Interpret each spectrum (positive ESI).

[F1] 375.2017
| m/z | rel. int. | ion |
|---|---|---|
| 81.0702 | 120 | C6H9+ |
| 129.0184 | 999 | C5H5O4+ |
| 139.0028 | 361 |  |
| 157.0134 | 942 | C6H5O5+ |
| 183.0654 | 282 | C9H11O4+ |
| 185.0813 | 490 | C9H13O4+ |
| 211.0602 | 447 |  |
| 311.1646 | 123 |  |
| 329.1752 | 122 |  |
| 357.1984 | 263 |  |
-> Likely formula C18H30O8 ([M+H]+, ion C18H31O8+). Likely class: Carboxylic acids and derivatives. Observed at 6.7 min.

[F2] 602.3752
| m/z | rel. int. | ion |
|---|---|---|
| 81.0701 | 120 | C6H9+ |
| 87.0442 | 151 | C4H7O2+ |
| 89.0599 | 928 | C4H9O2+ |
| 99.0442 | 999 | C5H7O2+ |
| 99.0805 | 240 | C6H11O+ |
| 133.0861 | 659 | C6H13O3+ |
| 143.1069 | 70 | C8H15O2+ |
| 177.1124 | 130 | C8H17O4+ |
| 303.1799 | 115 | C15H27O6+ |
| 585.3484 | 73 | C27H53O13+ (NH3 lost) |
-> Likely formula C27H52O13 ([M+NH4]+, ion C27H56NO13+). Observed at 6.7 min.

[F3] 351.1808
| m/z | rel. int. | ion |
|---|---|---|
| 145.1009 | 390 | C11H13+ |
| 157.1017 | 418 | C12H13+ |
| 171.1171 | 561 | C13H15+ |
| 185.1326 | 398 | C14H17+ |
| 231.1376 | 402 | C15H19O2+ |
| 273.1487 | 428 | C17H21O3+ (C2H6O3 lost) |
| 287.1640 | 527 | C18H23O3+ (CH2O2 + H2O lost) |
| 305.1745 | 398 | C18H25O4+ (CH2O2 lost) |
| 333.1706 | 604 | C19H25O5+ (H2O lost) |
| 351.1800 | 999 | C19H27O6+ precursor |
-> The ion is C19H27O6+. Observed at 6.7 min.

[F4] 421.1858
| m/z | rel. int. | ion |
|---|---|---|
| 89.0598 | 432 | C4H9O2+ |
| 99.0442 | 252 | C5H7O2+ |
| 107.0858 | 195 | C8H11+ |
| 109.0651 | 231 | C7H9O+ |
| 117.0549 | 229 | C5H9O3+ |
| 121.0653 | 194 | C8H9O+ |
| 297.1478 | 268 | C19H21O3+ |
| 343.1538 | 226 | C20H23O5+ (C2H6O3 lost) |
| 403.1740 | 280 | C22H27O7+ (H2O lost) |
| 421.1851 | 999 | C22H29O8+ precursor |
-> The ion is C22H29O8+. Observed at 6.7 min.

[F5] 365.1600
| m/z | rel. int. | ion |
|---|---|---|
| 171.1169 | 273 | C13H15+ |
| 227.1074 | 305 | C15H15O2+ |
| 241.1226 | 270 | C16H17O2+ |
| 245.1161 | 249 |  |
| 259.1329 | 261 | C16H19O3+ |
| 287.1286 | 338 | C17H19O4+ (C2H6O3 lost) |
| 301.1437 | 242 | C18H21O4+ (CH2O2 + H2O lost) |
| 347.1490 | 446 | C19H23O6+ (H2O lost) |
| 347.1855 | 334 |  |
| 365.1577 | 999 | C19H25O7+ precursor |
-> The ion is C19H25O7+. Observed at 6.7 min.

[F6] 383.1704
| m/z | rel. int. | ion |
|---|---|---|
| 109.0649 | 727 | C7H9O+ |
| 119.0858 | 713 | C9H11+ |
| 135.0808 | 654 | C9H11O+ |
| 199.1120 | 839 | C14H15O+ |
| 217.1223 | 653 | C14H17O2+ |
| 245.1169 | 734 | C15H17O3+ |
| 287.1280 | 754 | C17H19O4+ (C2H8O4 lost) |
| 305.1382 | 999 | C17H21O5+ (C2H6O3 lost) |
| 333.1332 | 680 | C18H21O6+ (CH6O2 lost) |
| 383.1685 | 856 | C19H27O8+ precursor |
-> Likely formula C19H26O8 ([M+H]+, ion C19H27O8+). Observed at 6.7 min.

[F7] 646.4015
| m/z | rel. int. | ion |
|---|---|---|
| 81.0702 | 74 | C6H9+ |
| 87.0442 | 134 | C4H7O2+ |
| 89.0598 | 686 | C4H9O2+ |
| 99.0441 | 999 | C5H7O2+ |
| 99.0805 | 185 | C6H11O+ |
| 117.0548 | 61 | C5H9O3+ |
| 133.0861 | 536 | C6H13O3+ |
| 177.1124 | 103 | C8H17O4+ |
| 303.1803 | 61 | C15H27O6+ |
| 629.3747 | 48 | C29H57O14+ (NH3 lost) |
-> Likely formula C29H56O14 ([M+NH4]+, ion C29H60NO14+). Likely class: Carboxylic acids and derivatives. Observed at 6.8 min.
Possible structures for C29H56O14 [M+NH4]+ (probability): 0.21 C#CCOCCOCCOCCOCCOCCOCCOCCOCCOCCOCCOCCOCCOCCO | 0.79 other

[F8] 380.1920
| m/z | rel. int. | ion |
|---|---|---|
| 101.0599 | 581 | C5H9O2+ |
| 111.0442 | 486 | C6H7O2+ |
| 115.0755 | 182 | C6H11O2+ |
| 129.0548 | 822 | C6H9O3+ |
| 143.0705 | 197 | C7H11O3+ |
| 161.0812 | 135 | C7H13O4+ |
| 173.0814 | 135 | C8H13O4+ |
| 203.0916 | 356 | C9H15O5+ |
| 217.1073 | 343 | C10H17O5+ |
| 345.1550 | 999 | C16H25O8+ (H2O + NH3 lost) |
-> Likely formula C16H26O9 ([M+NH4]+, ion C16H30NO9+). Likely class: Glycerolipids. Observed at 6.8 min.

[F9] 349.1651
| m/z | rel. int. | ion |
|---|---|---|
| 122.0603 | 259 |  |
| 129.0184 | 722 | C5H5O4+ |
| 143.0341 | 274 | C6H7O4+ |
| 150.0552 | 702 |  |
| 185.0811 | 377 | C9H13O4+ |
| 271.1334 | 258 | C17H19O3+ (C2H6O3 lost) |
| 285.1489 | 265 | C18H21O3+ (CH2O2 + H2O lost) |
| 303.1594 | 249 | C18H23O4+ (CH2O2 lost) |
| 331.1541 | 430 | C19H23O5+ (H2O lost) |
| 349.1642 | 999 | C19H25O6+ precursor |
-> The ion is C19H25O6+. Observed at 6.8 min.

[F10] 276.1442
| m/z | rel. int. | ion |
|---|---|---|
| 87.0442 | 270 | C4H7O2+ |
| 155.0704 | 999 | C8H11O3+ |
| 173.0811 | 207 | C8H13O4+ |
| 191.0916 | 25 |  |
| 241.1072 | 100 | C12H17O5+ (H2O + NH3 lost) |
| 259.1177 | 429 | C12H19O6+ (NH3 lost) |
| 276.1439 | 123 | C12H22NO6+ precursor |
-> The ion is C12H22NO6+. Observed at 6.8 min.

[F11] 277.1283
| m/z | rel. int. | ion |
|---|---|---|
| 87.0442 | 30 |  |
| 105.0183 | 74 | C3H5O4+ |
| 129.0183 | 101 | C5H5O4+ |
| 133.0497 | 179 | C5H9O4+ |
| 139.0027 | 29 |  |
| 155.0705 | 59 |  |
| 156.0739 | 97 |  |
| 157.0497 | 999 | C7H9O4+ |
| 203.0911 | 40 | C9H15O5+ (C3H6O2 lost) |
| 260.1211 | 69 |  |
-> Triethyl citrate, C12H20O7, [M+H]+, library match (level 2). SMILES CCOC(=O)CC(O)(CC(=O)OCC)C(=O)OCC. (Organic acids and derivatives / Carboxylic acids and derivatives). Observed at 6.8 min.

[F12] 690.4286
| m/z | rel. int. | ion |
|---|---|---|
| 81.0701 | 97 | C6H9+ |
| 87.0442 | 179 | C4H7O2+ |
| 89.0599 | 999 | C4H9O2+ |
| 99.0442 | 987 | C5H7O2+ |
| 99.0805 | 200 | C6H11O+ |
| 131.0705 | 59 | C6H11O3+ |
| 133.0861 | 655 | C6H13O3+ |
| 143.1069 | 55 | C8H15O2+ |
| 177.1125 | 173 | C8H17O4+ |
| 347.2065 | 56 | C17H31O7+ |
-> Likely formula C31H60O15 ([M+NH4]+, ion C31H64NO15+). Likely class: Organooxygen compounds. Observed at 6.9 min.
Possible structures for C31H60O15 [M+NH4]+ (probability): 0.19 C#CCOCCOCCOCCOCCOCCOCCOCCOCCOCCOCCOCCOCCOCCOCCO | 0.06 C=CC(=O)OCCOCCOCCOCCOCCOCCOCCOCCOCCOCCOCCOCCOCCOCC | 0.75 other

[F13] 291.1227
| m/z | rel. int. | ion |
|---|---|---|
| 121.0286 | 999 | C7H5O2+ |
| 123.0442 | 208 | C7H7O2+ |
| 135.0806 | 231 | C9H11O+ |
| 205.0976 | 183 |  |
| 213.0914 | 195 | C14H13O2+ (C2H6O3 lost) |
| 217.0863 | 264 | C13H13O3+ (C3H6O2 lost) |
| 231.1017 | 220 | C14H15O3+ (C2H4O2 lost) |
| 245.1172 | 270 | C15H17O3+ (CH2O2 lost) |
| 259.0960 | 170 | C15H15O4+ (CH4O lost) |
| 291.1237 | 129 | C16H19O5+ precursor |
-> The ion is C16H19O5+. Observed at 6.9 min.

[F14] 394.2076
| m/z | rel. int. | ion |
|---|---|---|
| 83.0494 | 999 | C5H7O+ |
| 87.0443 | 784 | C4H7O2+ |
| 101.0599 | 605 | C5H9O2+ |
| 105.0548 | 210 | C4H9O3+ |
| 129.0184 | 356 | C5H5O4+ |
| 155.0706 | 480 | C8H11O3+ |
| 169.0864 | 406 | C9H13O3+ |
| 173.0813 | 326 | C8H13O4+ |
| 187.0969 | 230 | C9H15O4+ |
| 191.0918 | 190 | C8H15O5+ |
-> Likely formula C17H28O9 ([M+NH4]+, ion C17H32NO9+). Likely class: Carboxylic acids and derivatives. Observed at 6.9 min.
Possible structures for C17H28O9 [M+NH4]+ (probability): 0.09 CCC(O)CC(=O)OC(C)CC(=O)OC(C)CC(=O)OC(C)CC(=O)O (in silico) | 0.03 COC(=O)CC(C)OC(=O)CC(C)OC(=O)CC(C)OC(=O)CC(C)O (in silico) | 0.88 other

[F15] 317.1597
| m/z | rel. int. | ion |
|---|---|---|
| 101.0234 | 71 | C4H5O3+ |
| 129.0184 | 999 | C5H5O4+ |
| 139.0027 | 246 |  |
| 141.0546 | 83 | C7H9O3+ |
| 143.0341 | 537 | C6H7O4+ |
| 157.0134 | 315 | C6H5O5+ |
| 171.0290 | 331 | C7H7O5+ |
| 183.0655 | 323 | C9H11O4+ |
| 185.0811 | 519 | C9H13O4+ |
| 187.0604 | 115 | C8H11O5+ |
-> The ion is C15H25O7+. Observed at 6.9 min.

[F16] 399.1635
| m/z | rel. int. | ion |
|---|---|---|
| 99.0440 | 41 | C5H7O2+ |
| 119.0855 | 36 | C9H11+ |
| 123.0806 | 36 | C8H11O+ |
| 195.0632 | 125 | C8H12NaO4+ |
| 209.0790 | 67 | C9H14NaO4+ |
| 227.0893 | 251 | C9H16NaO5+ |
| 281.0988 | 95 | C12H18NaO6+ |
| 295.1148 | 172 | C13H20NaO6+ |
| 313.1257 | 173 | C13H22NaO7+ (C4H6O2 lost) |
| 399.1632 | 999 | C17H28NaO9+ precursor |
-> Likely formula C17H28O9 ([M+Na]+, ion C17H28NaO9+). Likely class: Carboxylic acids and derivatives. Observed at 6.9 min.
Possible structures for C17H28O9 [M+Na]+ (probability): 0.10 COC(=O)CC(C)OC(=O)CC(C)OC(=O)CC(C)OC(=O)CC(C)O (in silico) | 0.90 other

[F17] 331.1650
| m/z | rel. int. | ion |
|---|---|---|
| 136.0759 | 164 | C8H10NO+ |
| 148.0758 | 477 | C9H10NO+ |
| 174.0916 | 64 | C11H12NO+ |
| 176.0708 | 60 | C10H10NO2+ |
| 180.1021 | 999 | C10H14NO2+ |
| 194.0813 | 182 | C10H12NO3+ |
| 208.0970 | 666 | C11H14NO3+ |
| 271.1446 | 124 | C16H19N2O2+ (C2H4O2 lost) |
| 299.1376 | 92 |  |
| 313.1801 | 57 |  |
-> The ion is C18H23N2O4+. Observed at 6.9 min.

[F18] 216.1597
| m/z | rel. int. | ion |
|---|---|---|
| 86.0965 | 856 | C5H12N+ |
| 128.1071 | 729 | C7H14NO+ from *CN(CCCC)C(C)=O |
| 146.1177 | 47 | C7H16NO2+ (C4H6O lost) |
| 170.1177 | 999 | C9H16NO2+ (C2H6O lost) |
| 174.1490 | 113 | C9H20NO2+ (C2H2O lost) |
-> Best structure, with high confidence: Ethyl 3-(N-butylacetamido)propionate, CCCCN(CCC(=O)OCC)C(C)=O (C11H21NO3, [M+H]+). Likely class: Carboxylic acids and derivatives. Observed at 6.9 min.
Possible structures for C11H21NO3 [M+H]+ (probability): 0.96 Ethyl 3-(N-butylacetamido)propionate, CCCCN(CCC(=O)OCC)C(C)=O | 0.04 other

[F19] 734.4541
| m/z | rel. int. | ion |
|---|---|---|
| 81.0701 | 95 | C6H9+ |
| 87.0442 | 197 | C4H7O2+ |
| 89.0598 | 985 | C4H9O2+ |
| 99.0441 | 999 | C5H7O2+ |
| 99.0805 | 172 | C6H11O+ |
| 133.0860 | 844 | C6H13O3+ |
| 143.1064 | 78 | C8H15O2+ |
| 177.1125 | 199 | C8H17O4+ |
| 215.1281 | 392 | C11H19O4+ |
| 259.1536 | 74 | C13H23O5+ |
-> Likely formula C33H64O16 ([M+NH4]+, ion C33H68NO16+). Observed at 7.0 min.

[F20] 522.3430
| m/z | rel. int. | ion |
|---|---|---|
| 81.0701 | 31 | C6H9+ |
| 93.0699 | 56 | C7H9+ |
| 109.0650 | 42 | C7H9O+ |
| 110.0965 | 441 | C7H12N+ |
| 121.0648 | 29 | C8H9O+ |
| 416.3158 | 77 | C26H42NO3+ |
| 434.3265 | 136 | C26H44NO4+ (C3H4O3 lost) |
| 486.3209 | 40 | C29H44NO5+ (2 H2O lost) |
| 504.3332 | 180 | C29H46NO6+ (H2O lost) |
| 522.3430 | 999 | C29H48NO7+ precursor |
-> The ion is C29H48NO7+. Observed at 7.0 min.

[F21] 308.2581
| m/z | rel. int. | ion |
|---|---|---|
| 87.0441 | 157 | C4H7O2+ |
| 98.0601 | 155 | C5H8NO+ |
| 104.0706 | 657 | C4H10NO2+ |
| 116.0706 | 450 | C5H10NO2+ |
| 170.1176 | 482 | C9H16NO2+ |
| 172.1333 | 447 | C9H18NO2+ |
| 184.1333 | 227 | C10H18NO2+ |
| 238.1803 | 374 | C14H24NO2+ (C5H10 lost) |
| 240.1959 | 946 | C14H26NO2+ (C5H8 lost) |
| 308.2582 | 999 | C19H34NO2+ precursor |
-> The ion is C19H34NO2+. Observed at 7.0 min.

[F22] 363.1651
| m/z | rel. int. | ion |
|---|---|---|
| 115.0754 | 999 | C6H11O2+ |
| 129.0183 | 660 | C5H5O4+ |
| 139.0027 | 87 |  |
| 157.0133 | 193 | C6H5O5+ |
| 163.1122 | 56 | C11H15O+ |
| 185.0812 | 156 | C9H13O4+ |
| 285.1483 | 77 |  |
| 299.1644 | 81 |  |
| 317.1752 | 65 |  |
| 345.1703 | 97 |  |
-> Likely formula C16H26O9 ([M+H]+, ion C16H27O9+). Likely class: Carboxylic acids and derivatives. Observed at 7.0 min.

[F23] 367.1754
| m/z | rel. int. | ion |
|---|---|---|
| 145.1012 | 559 | C11H13+ |
| 187.1118 | 504 | C13H15O+ |
| 229.1225 | 597 | C15H17O2+ |
| 243.1384 | 606 | C16H19O2+ |
| 257.1171 | 519 | C16H17O3+ |
| 271.1327 | 610 | C17H19O3+ (C2H8O4 lost) |
| 289.1425 | 551 | C17H21O4+ (C2H6O3 lost) |
| 335.1501 | 525 | C18H23O6+ (CH4O lost) |
| 349.1644 | 641 | C19H25O6+ (H2O lost) |
| 367.1737 | 999 | C19H27O7+ precursor |
-> The ion is C19H27O7+. Observed at 7.0 min.

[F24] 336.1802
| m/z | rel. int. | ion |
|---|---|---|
| 213.1278 | 115 | C15H17O+ |
| 241.1226 | 267 | C16H17O2+ (C2H9NO3 lost) |
| 255.1389 | 337 | C17H19O2+ (CH7NO3 lost) |
| 259.1362 | 143 |  |
| 273.1487 | 116 | C17H21O3+ (CH5NO2 lost) |
| 283.1332 | 171 | C18H19O3+ (2 H2O + NH3 lost) |
| 301.1436 | 999 | C18H21O4+ (H2O + NH3 lost) |
| 301.1789 | 105 |  |
| 319.1544 | 905 | C18H23O5+ (NH3 lost) |
| 336.1834 | 154 | C18H26NO5+ precursor |
-> Likely formula C18H22O5 ([M+NH4]+, ion C18H26NO5+). Observed at 7.0 min.

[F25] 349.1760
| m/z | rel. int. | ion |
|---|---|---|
| 138.0914 | 26 |  |
| 148.0393 | 24 |  |
| 212.1073 | 38 |  |
| 229.1342 | 92 | C14H17N2O+ |
| 240.1020 | 34 |  |
| 243.1134 | 76 | C14H15N2O2+ |
| 257.1286 | 940 | C15H17N2O2+ (C3H8O3 lost) |
| 285.1232 | 999 | C16H17N2O3+ (C2H8O2 lost) |
| 317.1495 | 397 | C17H21N2O4+ (CH4O lost) |
-> Likely formula C18H24N2O5 ([M+H]+, ion C18H25N2O5+). Observed at 7.0 min.

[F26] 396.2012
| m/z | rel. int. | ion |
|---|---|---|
| 255.1379 | 305 | C17H19O2+ |
| 301.1434 | 538 | C18H21O4+ (C2H9NO3 lost) |
| 315.1593 | 609 | C19H23O4+ (CH7NO3 lost) |
| 319.1534 | 340 | C18H23O5+ (C2H7NO2 lost) |
| 333.1698 | 531 | C19H25O5+ (CH5NO2 lost) |
| 343.1543 | 418 | C20H23O5+ (2 H2O + NH3 lost) |
| 347.1491 | 429 | C19H23O6+ (CH7NO lost) |
| 361.1645 | 999 | C20H25O6+ (H2O + NH3 lost) |
| 379.1754 | 802 | C20H27O7+ (NH3 lost) |
| 396.2062 | 389 | C20H30NO7+ precursor |
-> Likely formula C20H26O7 ([M+NH4]+, ion C20H30NO7+). Observed at 7.0 min.

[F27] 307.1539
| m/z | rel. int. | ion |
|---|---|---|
| 119.0857 | 385 | C9H11+ |
| 145.1011 | 356 | C11H13+ |
| 151.0754 | 639 | C9H11O2+ |
| 187.1116 | 341 | C13H15O+ |
| 229.1224 | 354 | C15H17O2+ (C2H6O3 lost) |
| 243.1377 | 330 | C16H19O2+ (CH2O2 + H2O lost) |
| 247.1325 | 352 | C15H19O3+ (C2H4O2 lost) |
| 289.1435 | 433 | C17H21O4+ (H2O lost) |
| 289.1798 | 359 |  |
| 307.1530 | 999 | C17H23O5+ precursor |
-> The ion is C17H23O5+. Observed at 7.0 min.

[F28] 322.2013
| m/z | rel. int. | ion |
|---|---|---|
| 83.0493 | 225 | C5H7O+ |
| 87.0442 | 346 | C4H7O2+ |
| 101.0598 | 233 | C5H9O2+ |
| 115.0754 | 886 | C6H11O2+ |
| 121.0648 | 160 | C8H9O+ |
| 133.0860 | 131 |  |
| 155.0702 | 105 | C8H11O3+ |
| 219.1225 | 100 |  |
| 304.1907 | 276 | C18H26NO3+ (H2O lost) |
| 322.2013 | 999 | C18H28NO4+ precursor |
-> The ion is C18H28NO4+. Observed at 7.0 min.

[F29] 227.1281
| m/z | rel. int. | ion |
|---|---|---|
| 107.0856 | 199 | C8H11+ |
| 111.0441 | 334 | C6H7O2+ |
| 121.1012 | 328 | C9H13+ |
| 131.0856 | 222 | C10H11+ (C2H8O4 lost) |
| 149.0962 | 999 | C10H13O+ (C2H6O3 lost) |
| 151.1119 | 619 | C10H15O+ (C2H4O3 lost) |
| 167.1068 | 526 | C10H15O2+ (C2H4O2 lost) |
| 177.0911 | 488 | C11H13O2+ (CH6O2 lost) |
| 195.1016 | 756 | C11H15O3+ (CH4O lost) |
| 213.1123 | 450 |  |
-> Level 3: related to the [M+H]+ ion of Methyl jasmonate, CCC=CCC1C(=O)CCC1CC(=O)OC, with +O -CH2 (+1.9793 Da). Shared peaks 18, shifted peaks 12. So [M+H]+ of C12H18O4. The formula is firmer than the structure. Observed at 7.1 min.

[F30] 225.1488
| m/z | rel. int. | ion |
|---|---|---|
| 95.0856 | 110 | C7H11+ |
| 107.0856 | 148 | C8H11+ |
| 109.1013 | 999 | C8H13+ |
| 121.1012 | 179 | C9H13+ |
| 147.1169 | 222 | C11H15+ (C2H6O3 lost) |
| 149.0962 | 290 | C10H13O+ (C3H8O2 lost) |
| 165.1275 | 136 | C11H17O+ (C2H4O2 lost) |
| 189.1275 | 163 | C13H17O+ (2 H2O lost) |
| 207.1381 | 184 | C13H19O2+ (H2O lost) |
| 225.1486 | 352 | C13H21O3+ precursor |
-> Likely formula C13H20O3 ([M+H]+, ion C13H21O3+). Observed at 7.1 min.

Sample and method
Source given for the study: Coral reef
Study design: Exudates released by coral reef primary producers (two corals and three algal types) from Mo'orea were profiled by untargeted LC-MS/MS in incubation experiments. The design compares producer incubations with control seawater aquaria, in day and night incubations.
Sample: material: seawater exudate (dissolved organic matter); setting: coral reef, Mo'orea (mesocosm incubation)
Project: IIN - Coral Reef Metabolites Moorea
Tags: GNPS, iin, coral reef, Moorea
